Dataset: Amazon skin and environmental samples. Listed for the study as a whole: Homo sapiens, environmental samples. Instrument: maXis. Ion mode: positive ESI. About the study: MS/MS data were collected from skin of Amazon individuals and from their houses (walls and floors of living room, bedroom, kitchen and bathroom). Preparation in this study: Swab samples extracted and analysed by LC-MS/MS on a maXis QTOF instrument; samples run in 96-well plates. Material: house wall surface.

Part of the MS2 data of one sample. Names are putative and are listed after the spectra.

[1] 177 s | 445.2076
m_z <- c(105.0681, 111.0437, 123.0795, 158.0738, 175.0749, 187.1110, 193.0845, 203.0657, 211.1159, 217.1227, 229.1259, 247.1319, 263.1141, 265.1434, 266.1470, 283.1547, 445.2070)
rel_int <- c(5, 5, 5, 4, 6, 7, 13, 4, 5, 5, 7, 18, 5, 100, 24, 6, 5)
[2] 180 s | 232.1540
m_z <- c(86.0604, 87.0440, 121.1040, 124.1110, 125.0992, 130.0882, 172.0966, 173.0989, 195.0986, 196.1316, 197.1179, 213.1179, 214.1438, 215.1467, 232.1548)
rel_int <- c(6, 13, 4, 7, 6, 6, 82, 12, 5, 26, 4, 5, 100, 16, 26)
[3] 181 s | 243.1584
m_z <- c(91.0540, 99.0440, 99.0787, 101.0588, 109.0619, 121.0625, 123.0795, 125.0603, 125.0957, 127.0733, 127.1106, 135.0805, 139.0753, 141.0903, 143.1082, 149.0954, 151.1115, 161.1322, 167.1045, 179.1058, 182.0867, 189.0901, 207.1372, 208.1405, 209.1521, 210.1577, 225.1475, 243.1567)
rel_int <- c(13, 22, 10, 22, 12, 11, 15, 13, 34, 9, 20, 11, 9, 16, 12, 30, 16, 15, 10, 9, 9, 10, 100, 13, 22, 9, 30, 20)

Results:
1 (445.2076): Level 3: C21H32O10 | [M+H]+ | C1OC2(C)CC(OC3OC(CO)C(O)C(O)C3O)CC1(C)C2(O)C=CC(C)=CC(=O)O or isomer. Class: Lipids and lipid-like molecules / Prenol lipids.
Peaks: 111.0437 C6H7O2+; 123.0795 C8H11O+; 175.0749 C11H11O2+; 187.1110 C13H15O+; 217.1227 C14H17O2+; 247.1319 C15H19O3+ loss of C6H14O7; 265.1434 C15H21O4+ loss of C6H12O6; 445.2070 C21H33O10+ precursor
2 (232.1540): Ion formula C11H22NO4+; adduct and structure open. Estimated probability 0.94.
Peaks: 86.0604 C4H8NO+ loss of C7H14O3; 87.0440 C4H7O2+ loss of C7H15NO2; 172.0966 C8H14NO3+ loss of C3H8O; 197.1179 C11H17O3+ loss of H2O + NH3; 214.1438 C11H20NO3+ loss of H2O; 232.1548 C11H22NO4+ precursor
3 (243.1584): C13H23O4+; most likely C13H22O4 as [M+H]+. No structure assigned. Estimated probability 0.90.
Peaks: 91.0540 C7H7+ loss of C6H16O4; 99.0440 C5H7O2+ loss of C8H16O2; 101.0588 C5H9O2+ loss of C8H14O2; 123.0795 C8H11O+ loss of C5H12O3; 125.0603 C7H9O2+ loss of C6H14O2; 125.0957 C8H13O+ loss of C5H10O3; 139.0753 C8H11O2+ loss of C5H12O2; 141.0903 C8H13O2+ loss of C5H10O2; 149.0954 C10H13O+ loss of C3H10O3; 151.1115 C10H15O+ loss of C3H8O3; 161.1322 C12H17+ loss of CH6O4; 179.1058 C11H15O2+ loss of C2H8O2; 207.1372 C13H19O2+ loss of 2 H2O; 225.1475 C13H21O3+ loss of H2O; 243.1567 C13H23O4+ precursor
